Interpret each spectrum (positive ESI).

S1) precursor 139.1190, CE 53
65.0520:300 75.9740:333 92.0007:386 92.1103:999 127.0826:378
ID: No annotation. tR 13.0 min.

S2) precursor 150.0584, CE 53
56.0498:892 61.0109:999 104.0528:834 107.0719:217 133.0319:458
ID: Unknown. tR 24.6 min.

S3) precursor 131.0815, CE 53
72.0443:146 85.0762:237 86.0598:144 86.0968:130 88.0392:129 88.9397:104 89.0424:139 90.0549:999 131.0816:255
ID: Composition C5H11N2O2+; not identified further. Class: Carboxylic acids and derivatives. tR 9.9 min.
Fragment ions: 131.0816 precursor; 90.0549 C3H8NO2+ loss of C2H3N; 88.0392 C3H6NO2+ loss of C2H5N; 86.0598 C4H8NO+ loss of CH3NO; 85.0762 C4H9N2+ loss of CH2O2; 72.0443 C3H6NO+ loss of C2H5NO

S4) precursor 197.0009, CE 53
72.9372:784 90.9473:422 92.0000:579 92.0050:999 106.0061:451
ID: Not annotated. tR 12.7 min.

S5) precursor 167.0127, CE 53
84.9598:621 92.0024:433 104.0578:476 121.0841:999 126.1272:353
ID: Not annotated. tR 21.7 min.

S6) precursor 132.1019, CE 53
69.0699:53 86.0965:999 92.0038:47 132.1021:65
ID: Ion C6H14NO2+, likely [M+H]+ of C6H13NO2; structure open. Class: Carboxylic acids and derivatives. tR 10.9 min.
Structure candidates for C6H13NO2 [M+H]+, most likely first: 28% Norleucine, CCCCC(N)C(=O)O; 9% Leucine, CC(C)CC(N)C(=O)O; 63% none of these
Fragment ions: 132.1021 precursor; 86.0965 C5H12N+ loss of CH2O2; 69.0699 C5H9+ loss of CH5NO2

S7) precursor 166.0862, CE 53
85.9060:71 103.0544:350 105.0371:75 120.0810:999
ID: Ion C9H12NO2+, likely [M+H]+ of C9H11NO2; structure open. tR 29.5 min.
Structure candidates for C9H11NO2 [M+H]+, most likely first: 26% Phenylalanine, NC(Cc1ccccc1)C(=O)O; 3% Atrolactamide, CC(O)(C(N)=O)c1ccccc1; 71% none of these
Fragment ions: 120.0810 C8H10N+ loss of CH2O2; 103.0544 C8H7+ loss of CH5NO2

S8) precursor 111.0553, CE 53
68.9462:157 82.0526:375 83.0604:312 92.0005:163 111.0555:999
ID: Ion C5H7N2O+, likely [M+H]+ of C5H6N2O; structure open. Class: Azoles. tR 17.8 min.
Structure candidates for C5H6N2O [M+H]+, most likely first: 30% Imidazole-4-acetaldehyde, O=CCc1c[nH]cn1; 8% 2-(1H-imidazol-2-yl)ethenol, OC=Cc1ncc[nH]1; 5% 1,2-dihydropyrazine-2-carbaldehyde, O=CC1C=NC=CN1; 57% none of these
Fragment ions: 111.0555 precursor; 83.0604 C4H7N2+ loss of CO

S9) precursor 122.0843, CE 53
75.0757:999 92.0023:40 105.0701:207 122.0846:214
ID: Unknown. tR 21.8 min.

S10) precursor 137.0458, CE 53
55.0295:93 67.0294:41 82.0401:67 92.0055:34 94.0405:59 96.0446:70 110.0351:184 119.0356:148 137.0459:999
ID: Neutral formula C5H4N4O ([M+H]+); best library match Hypoxanthine, SMILES O=c1[nH]cnc2[nH]cnc12. Class: Organoheterocyclic compounds > Imidazopyrimidines. tR 18.6 min.
Fragment ions: 137.0459 precursor; 119.0356 C5H3N4+ loss of H2O; 110.0351 C4H4N3O+ loss of HCN; 94.0405 C4H4N3+ loss of HNCO; 82.0401 C3H4N3+ loss of C2HNO; 67.0294 C3H3N2+ loss of C2H2N2O; 55.0295 C2H3N2+ loss of C3H2N2O

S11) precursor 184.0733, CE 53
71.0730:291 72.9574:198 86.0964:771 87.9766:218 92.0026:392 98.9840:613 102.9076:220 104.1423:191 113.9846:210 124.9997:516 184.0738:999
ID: Composition C5H15NO4P+; not identified further. tR 15.1 min.
Structure candidates for C5H14NO4P [M]+, most likely first: 15% Phosphocholine, C[N+](C)(C)CCOP(=O)([O-])O; 85% none of these
Fragment ions: 184.0738 precursor; 124.9997 C2H6O4P+ loss of C3H9N; 98.9840 H4O4P+ loss of C5H11N; 86.0964 C5H12N+ loss of H3PO4

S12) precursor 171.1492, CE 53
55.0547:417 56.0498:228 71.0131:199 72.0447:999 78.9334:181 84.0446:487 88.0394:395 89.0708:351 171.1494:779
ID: Ion C9H19N2O+, likely [M+H]+ of C9H18N2O; structure open. tR 13.3 min.
Structure candidates for C9H18N2O [M+H]+, most likely first: 36% 3-Cyclohexyl-1,1-dimethylurea, CN(C)C(=O)NC1CCCCC1; 4% N,N,4,4,6-pentamethyl-5,6-dihydro-1,3-oxazin-2-amine, CC1CC(C)(C)N=C(N(C)C)O1; 60% none of these
Fragment ions: 171.1494 precursor; 89.0708 C3H9N2O+ loss of C6H10; 84.0446 C4H6NO+ loss of C5H13N; 72.0447 C3H6NO+ loss of C6H13N; 56.0498 C3H6N+; 55.0547 C4H7+

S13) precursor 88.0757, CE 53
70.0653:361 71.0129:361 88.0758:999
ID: Ion C4H10NO+, likely [M+H]+ of C4H9NO; structure open. tR 13.7 min.
Structure candidates for C4H9NO [M+H]+, most likely first: 15% 2-(1-Aziridinyl)ethanol, OCCN1CC1; 6% pyrrolidin-3-ol, OC1CCNC1; 6% Morpholine, C1COCCN1; 4% 3-aminobutan-2-one, CC(=O)C(C)N; 69% none of these
Fragment ions: 88.0758 precursor; 70.0653 C4H8N+ loss of H2O

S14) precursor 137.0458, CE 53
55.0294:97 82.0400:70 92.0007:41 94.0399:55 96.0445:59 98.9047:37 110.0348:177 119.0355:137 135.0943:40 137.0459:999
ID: Tentative: Hypoxanthine (C5H4N4O, [M+H]+), O=c1[nH]cnc2[nH]cnc12, or a close isomer. Compound class: Organoheterocyclic compounds / Imidazopyrimidines. tR 11.1 min.
Fragment ions: 137.0459 precursor; 119.0355 C5H3N4+ loss of H2O; 110.0348 C4H4N3O+ loss of HCN; 94.0399 C4H4N3+ loss of HNCO; 82.0400 C3H4N3+ loss of C2HNO; 55.0294 C2H3N2+ loss of C3H2N2O

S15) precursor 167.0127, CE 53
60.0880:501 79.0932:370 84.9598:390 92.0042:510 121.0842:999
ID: No confident match or formula. tR 22.1 min.

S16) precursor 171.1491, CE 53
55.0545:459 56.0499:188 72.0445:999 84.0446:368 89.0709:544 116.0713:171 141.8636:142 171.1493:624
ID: Ion C9H19N2O+, likely [M+H]+ of C9H18N2O; structure open. tR 17.0 min.
Structure candidates for C9H18N2O [M+H]+, most likely first: 28% 3-Cyclohexyl-1,1-dimethylurea, CN(C)C(=O)NC1CCCCC1; 4% N,N,4,4,6-pentamethyl-5,6-dihydro-1,3-oxazin-2-amine, CC1CC(C)(C)N=C(N(C)C)O1; 68% none of these
Fragment ions: 171.1493 precursor; 89.0709 C3H9N2O+ loss of C6H10; 84.0446 C4H6NO+ loss of C5H13N; 72.0445 C3H6NO+ loss of C6H13N; 56.0499 C3H6N+; 55.0545 C4H7+

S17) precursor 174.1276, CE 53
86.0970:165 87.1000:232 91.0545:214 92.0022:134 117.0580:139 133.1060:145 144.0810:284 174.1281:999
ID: Composition C12H16N+; not identified further. tR 33.0 min.
Fragment ions: 174.1281 precursor; 144.0810 C10H10N+ loss of C2H6; 117.0580 C8H7N+•; 91.0545 C7H7+ loss of C5H9N; 86.0970 C5H12N+ loss of C7H4

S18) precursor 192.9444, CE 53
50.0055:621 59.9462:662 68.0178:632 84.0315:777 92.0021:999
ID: Unassigned. tR 17.2 min.

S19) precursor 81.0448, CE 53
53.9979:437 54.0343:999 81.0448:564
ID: Ion C4H5N2+, likely [M+H]+ of C4H4N2; structure open. tR 7.2 min.
Structure candidates for C4H4N2 [M+H]+, most likely first: 30% Pyrimidine, c1cncnc1; 17% Pyrazine, c1cnccn1; 9% Succinonitrile, N#CCCC#N; 8% Pyridazine, c1ccnnc1; 6% cyclobut-3-ene-1,2-diimine, N=c1ccc1=N; 30% none of these
Fragment ions: 81.0448 precursor; 54.0343 C3H4N+ loss of HCN

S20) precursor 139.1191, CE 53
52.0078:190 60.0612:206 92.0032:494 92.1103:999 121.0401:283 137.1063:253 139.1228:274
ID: No annotation. tR 11.1 min.

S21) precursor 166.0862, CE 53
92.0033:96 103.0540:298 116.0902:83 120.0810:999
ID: Ion C9H12NO2+, likely [M+H]+ of C9H11NO2; structure open. tR 32.5 min.
Structure candidates for C9H11NO2 [M+H]+, most likely first: 26% Phenylalanine, NC(Cc1ccccc1)C(=O)O; 3% Atrolactamide, CC(O)(C(N)=O)c1ccccc1; 71% none of these
Fragment ions: 120.0810 C8H10N+ loss of CH2O2; 103.0540 C8H7+ loss of CH5NO2

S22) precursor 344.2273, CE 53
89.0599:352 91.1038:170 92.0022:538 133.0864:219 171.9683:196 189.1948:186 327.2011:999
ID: [M+NH4]+ of C14H30O8: heptaethylene glycol, OCCOCCOCCOCCOCCOCCOCCO. Class: Organooxygen compounds. tR 31.3 min.
Structure candidates for C14H30O8 [M+NH4]+, most likely first: 92% heptaethylene glycol, OCCOCCOCCOCCOCCOCCOCCO; 8% none of these
Fragment ions: 327.2011 C14H31O8+ loss of NH3; 133.0864 C6H13O3+; 89.0599 C4H9O2+

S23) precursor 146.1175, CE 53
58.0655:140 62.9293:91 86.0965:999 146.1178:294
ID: Composition C7H16NO2+; not identified further. tR 9.0 min.
Fragment ions: 146.1178 precursor; 86.0965 C5H12N+ loss of C2H4O2; 58.0655 C3H8N+ loss of C4H8O2

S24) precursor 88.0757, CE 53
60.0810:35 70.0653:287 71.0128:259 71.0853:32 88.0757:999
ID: Ion C4H10NO+, likely [M+H]+ of C4H9NO; structure open. tR 16.3 min.
Structure candidates for C4H9NO [M+H]+, most likely first: 10% 2-(1-Aziridinyl)ethanol, OCCN1CC1; 5% Morpholine, C1COCCN1; 4% pyrrolidin-3-ol, OC1CCNC1; 81% none of these
Fragment ions: 88.0757 precursor; 70.0653 C4H8N+ loss of H2O; 60.0810 C3H10N+ loss of CO

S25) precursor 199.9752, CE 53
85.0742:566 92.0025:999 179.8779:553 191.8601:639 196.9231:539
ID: Not annotated. tR 24.5 min.

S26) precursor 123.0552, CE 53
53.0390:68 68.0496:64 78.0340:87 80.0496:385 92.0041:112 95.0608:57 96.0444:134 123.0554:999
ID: [M+H]+, C6H6N2O, NC(=O)c1cccnc1, Nicotinamide [level 2]. tR 24.0 min.
Fragment ions: 123.0554 precursor; 96.0444 C5H6NO+ loss of HCN; 80.0496 C5H6N+ loss of HNCO; 78.0340 C5H4N+ loss of CH3NO; 68.0496 C4H6N+ loss of C2HNO; 53.0390 C4H5+ loss of C2H2N2O

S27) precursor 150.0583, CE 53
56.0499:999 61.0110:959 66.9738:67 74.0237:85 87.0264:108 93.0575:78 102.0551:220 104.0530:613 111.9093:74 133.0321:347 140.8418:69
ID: Neutral formula C5H11NO2S ([M+H]+); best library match Methionine, SMILES CSCCC(N)C(=O)O. Compound class: Organic acids and derivatives / Carboxylic acids and derivatives. tR 20.5 min.
Fragment ions: 133.0321 C5H9O2S+ loss of NH3; 104.0530 C4H10NS+ loss of CH2O2; 102.0551 C4H8NO2+ loss of CH4S; 87.0264 C4H7S+ loss of CH5NO2; 61.0110 C2H5S+ loss of C3H7NO2; 56.0499 C3H6N+ loss of C2H6O2S

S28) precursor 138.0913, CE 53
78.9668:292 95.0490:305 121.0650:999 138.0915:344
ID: Composition C8H12NO+; not identified further. tR 16.5 min.
Fragment ions: 138.0915 precursor; 121.0650 C8H9O+ loss of NH3; 95.0490 C6H7O+ loss of C2H5N

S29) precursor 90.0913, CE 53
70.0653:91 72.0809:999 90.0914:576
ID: Composition C4H12NO+; not identified further. Class: Organonitrogen compounds. Possibly formed in the source. tR 24.8 min.
Fragment ions: 90.0914 precursor; 72.0809 C4H10N+ loss of H2O

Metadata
Acquired on: Thermo Q Exactive Orbitrap
Sample: run type: blank
Dataset: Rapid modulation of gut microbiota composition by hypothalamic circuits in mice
